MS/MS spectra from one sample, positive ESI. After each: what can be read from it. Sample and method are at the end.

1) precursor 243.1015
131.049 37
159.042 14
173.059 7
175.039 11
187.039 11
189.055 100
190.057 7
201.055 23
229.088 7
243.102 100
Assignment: Ion formula C15H15O3+; adduct and structure open. Class: Coumarins and derivatives. Retention 20 s.
Peak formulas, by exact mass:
131.049 C9H7O+ (C6H8O2 lost)
173.059 C11H9O2+ (C4H6O lost)
175.039 C10H7O3+ (C5H8 lost)
187.039 C11H7O3+ (C4H8 lost)
189.055 C11H9O3+ (C4H6 lost)
201.055 C12H9O3+ (C3H6 lost)
243.102 C15H15O3+ (precursor)

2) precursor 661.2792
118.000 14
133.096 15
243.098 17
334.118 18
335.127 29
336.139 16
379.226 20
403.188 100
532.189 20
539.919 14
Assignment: Formula C32H39F3N6O4S ([M+H]+), rings plus double bonds: 15. No structure assigned. Retention 343 s.
Peak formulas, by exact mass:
532.189 C27H29F3N3O3S+ (C5H11N3O lost)

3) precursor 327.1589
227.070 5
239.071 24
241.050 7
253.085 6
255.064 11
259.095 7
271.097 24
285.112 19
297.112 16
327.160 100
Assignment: Ion C20H23O4+, likely [M+H]+ of C20H22O4; structure open. Retention 19 s.
Candidates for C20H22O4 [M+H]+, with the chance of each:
Dentatin, C=CC(C)(C)c1c2c(c(OC)c3ccc(=O)oc13)C=CC(C)(C)O2 (29%)
C=CC(C)(C)c1c(OC)c2c(c3ccc(=O)oc13)OC(C)(C)C=C2 (17%)
not listed (54%)
Peak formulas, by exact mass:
227.070 C14H11O3+ (C6H12O lost)
239.071 C15H11O3+ (C5H12O lost)
241.050 C14H9O4+ (C6H14 lost)
253.085 C16H13O3+ (C4H10O lost)
255.064 C15H11O4+ (C5H12 lost)
271.097 C16H15O4+ (C4H8 lost)
285.112 C17H17O4+ (C3H6 lost)
297.112 C18H17O4+ (C2H6 lost)
327.160 C20H23O4+ (precursor)

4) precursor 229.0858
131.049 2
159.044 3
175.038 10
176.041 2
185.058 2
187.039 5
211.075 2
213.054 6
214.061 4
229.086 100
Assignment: Ion formula C14H13O3+; adduct and structure open. Class: Coumarins and derivatives. Retention 247 s.
Peak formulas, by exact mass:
131.049 C9H7O+ (C5H6O2 lost)
159.044 C10H7O2+ (C4H6O lost)
175.038 C10H7O3+ (C4H6 lost)
187.039 C11H7O3+ (C3H6 lost)
211.075 C14H11O2+ (H2O lost)
213.054 C13H9O3+ (CH4 lost)
229.086 C14H13O3+ (precursor)

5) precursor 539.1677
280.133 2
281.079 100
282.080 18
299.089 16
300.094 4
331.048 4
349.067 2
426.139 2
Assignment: Ion formula C30H28NaO8+; adduct and structure open. Retention 88 s.
Peak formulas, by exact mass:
281.079 C15H14NaO4+
299.089 C15H16NaO5+

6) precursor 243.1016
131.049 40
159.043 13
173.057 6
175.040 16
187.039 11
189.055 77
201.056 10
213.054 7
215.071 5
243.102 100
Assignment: Ion formula C15H15O3+; adduct and structure open. Class: Coumarins and derivatives. Retention 121 s.
Peak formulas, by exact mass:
131.049 C9H7O+ (C6H8O2 lost)
187.039 C11H7O3+ (C4H8 lost)
189.055 C11H9O3+ (C4H6 lost)
213.054 C13H9O3+ (C2H6 lost)
215.071 C13H11O3+ (C2H4 lost)
243.102 C15H15O3+ (precursor)

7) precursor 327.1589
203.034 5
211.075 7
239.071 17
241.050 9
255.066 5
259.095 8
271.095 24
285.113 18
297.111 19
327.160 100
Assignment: Ion C20H23O4+, likely [M+H]+ of C20H22O4; structure open. Retention 52 s.
Candidates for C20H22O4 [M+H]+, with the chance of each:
Dentatin, C=CC(C)(C)c1c2c(c(OC)c3ccc(=O)oc13)C=CC(C)(C)O2 (29%)
C=CC(C)(C)c1c(OC)c2c(c3ccc(=O)oc13)OC(C)(C)C=C2 (17%)
not listed (54%)
Peak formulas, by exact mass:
203.034 C11H7O4+ (C9H16 lost)
211.075 C14H11O2+ (C6H12O2 lost)
239.071 C15H11O3+ (C5H12O lost)
241.050 C14H9O4+ (C6H14 lost)
255.066 C15H11O4+ (C5H12 lost)
259.095 C15H15O4+ (C5H8 lost)
271.095 C16H15O4+ (C4H8 lost)
285.113 C17H17O4+ (C3H6 lost)
297.111 C18H17O4+ (C2H6 lost)
327.160 C20H23O4+ (precursor)

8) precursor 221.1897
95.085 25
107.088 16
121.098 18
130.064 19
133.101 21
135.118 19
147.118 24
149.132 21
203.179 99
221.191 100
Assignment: Ion formula C15H25O+; adduct and structure open. Retention 27 s.
Candidates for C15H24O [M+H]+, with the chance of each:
b-Caryophyllene oxide, C=C1CCC2OC2(C)CCC2C1CC2(C)C (13%)
Isoaromadendrene oxide, CC1CCC2C1C1C(CCC23CO3)C1(C)C (8%)
Nootkatol, C=C(C)C1CCC2=CC(O)CC(C)C2(C)C1 (3%)
not listed (76%)
Peak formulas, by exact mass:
95.085 C7H11+ (C8H14O lost)
133.101 C10H13+ (C5H12O lost)
149.132 C11H17+ (C4H8O lost)
203.179 C15H23+ (H2O lost)
221.191 C15H25O+ (precursor)

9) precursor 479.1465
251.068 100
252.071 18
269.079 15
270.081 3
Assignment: Ion formula C28H24NaO6+; adduct and structure open. Class: Coumarins and derivatives. Retention 53 s.
Peak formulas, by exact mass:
251.068 C14H12NaO3+
269.079 C14H14NaO4+

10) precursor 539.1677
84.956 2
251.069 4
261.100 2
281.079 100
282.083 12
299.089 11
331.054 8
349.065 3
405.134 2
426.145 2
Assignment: Ion formula C30H28NaO8+; adduct and structure open. Retention 21 s.
Peak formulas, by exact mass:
251.069 C14H12NaO3+
281.079 C15H14NaO4+
299.089 C15H16NaO5+

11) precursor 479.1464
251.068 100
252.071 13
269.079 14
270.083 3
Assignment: Ion formula C28H24NaO6+; adduct and structure open. Class: Coumarins and derivatives. Retention 19 s.
Peak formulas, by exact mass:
251.068 C14H12NaO3+
269.079 C14H14NaO4+

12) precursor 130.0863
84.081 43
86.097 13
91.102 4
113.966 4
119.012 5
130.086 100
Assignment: Ion C6H12NO2+, likely [M+H]+ of C6H11NO2; structure open. Retention 501 s.
Candidates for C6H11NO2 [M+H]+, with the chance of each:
Pipecolic acid, O=C(O)C1CCCCN1 (14%)
cycloleucine, NC1(C(=O)O)CCCC1 (3%)
not listed (83%)
Peak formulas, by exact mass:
84.081 C5H10N+ (CH2O2 lost)
86.097 C5H12N+ (CO2 lost)
130.086 C6H12NO2+ (precursor)

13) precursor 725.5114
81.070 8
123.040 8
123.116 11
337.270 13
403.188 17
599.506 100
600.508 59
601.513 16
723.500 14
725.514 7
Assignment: Ion C41H74O8P+, likely [M+H]+ of C41H73O8P; structure open. Class: Glycerophospholipids. Retention 575 s.
Candidates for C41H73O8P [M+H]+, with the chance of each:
CCCCCC=CCC=CCCCCCCCC(=O)OCC(COP(=O)(O)OCC)OC(=O)CCCCCCCC=CCC=CCCCCC (21%)
CCC=CCC=CCC=CCCCCCCCCCC(=O)OC(COC(=O)CCCCCCCC=CCCCCCC)COP(=O)(O)OCC (7%)
CCCCC=CCCCCCCCC(=O)OCC(COP(=O)(O)OCC)OC(=O)CCCCCCCCC=CCC=CCC=CCCCCC (4%)
not listed (68%)
Peak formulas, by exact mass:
81.070 C6H9+
123.116 C9H15+
403.188 C19H32O7P+
599.506 C39H67O4+ (C2H7O4P lost)
600.508 C39H68O4+•
725.514 C41H74O8P+ (precursor)

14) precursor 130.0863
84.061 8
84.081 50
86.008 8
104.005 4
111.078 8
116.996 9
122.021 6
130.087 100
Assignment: Ion C6H12NO2+, likely [M+H]+ of C6H11NO2; structure open. Class: Carboxylic acids and derivatives. Retention 438 s.
Peak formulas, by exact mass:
84.081 C5H10N+ (CH2O2 lost)
130.087 C6H12NO2+ (precursor)

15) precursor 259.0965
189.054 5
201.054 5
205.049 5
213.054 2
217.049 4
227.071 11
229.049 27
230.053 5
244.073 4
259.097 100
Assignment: Ion formula C15H15O4+; adduct and structure open. Class: Coumarins and derivatives. Retention 284 s.
Peak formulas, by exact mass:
189.054 C11H9O3+ (C4H6O lost)
201.054 C12H9O3+ (C3H6O lost)
205.049 C11H9O4+ (C4H6 lost)
213.054 C13H9O3+ (C2H6O lost)
217.049 C12H9O4+ (C3H6 lost)
227.071 C14H11O3+ (CH4O lost)
229.049 C13H9O4+ (C2H6 lost)
244.073 C14H12O4+•
259.097 C15H15O4+ (precursor)

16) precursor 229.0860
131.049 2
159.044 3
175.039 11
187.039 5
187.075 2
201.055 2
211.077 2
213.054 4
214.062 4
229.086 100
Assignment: Ion formula C14H13O3+; adduct and structure open. Retention 380 s.
Peak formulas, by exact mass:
131.049 C9H7O+ (C5H6O2 lost)
159.044 C10H7O2+ (C4H6O lost)
175.039 C10H7O3+ (C4H6 lost)
187.039 C11H7O3+ (C3H6 lost)
187.075 C12H11O2+ (C2H2O lost)
201.055 C12H9O3+ (C2H4 lost)
213.054 C13H9O3+ (CH4 lost)
214.062 C13H10O3+•
229.086 C14H13O3+ (precursor)

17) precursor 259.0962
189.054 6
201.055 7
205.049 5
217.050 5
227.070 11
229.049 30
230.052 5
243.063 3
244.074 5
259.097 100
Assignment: Ion formula C15H15O4+; adduct and structure open. Class: Coumarins and derivatives. Retention 52 s.
Peak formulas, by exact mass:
189.054 C11H9O3+ (C4H6O lost)
201.055 C12H9O3+ (C3H6O lost)
205.049 C11H9O4+ (C4H6 lost)
217.050 C12H9O4+ (C3H6 lost)
227.070 C14H11O3+ (CH4O lost)
229.049 C13H9O4+ (C2H6 lost)
244.074 C14H12O4+•
259.097 C15H15O4+ (precursor)

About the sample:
Instrument: maXis 4G
Study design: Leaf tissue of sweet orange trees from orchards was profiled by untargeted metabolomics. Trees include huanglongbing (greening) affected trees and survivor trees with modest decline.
Run type: blank
Method: maXis 4G LC-MS
Title: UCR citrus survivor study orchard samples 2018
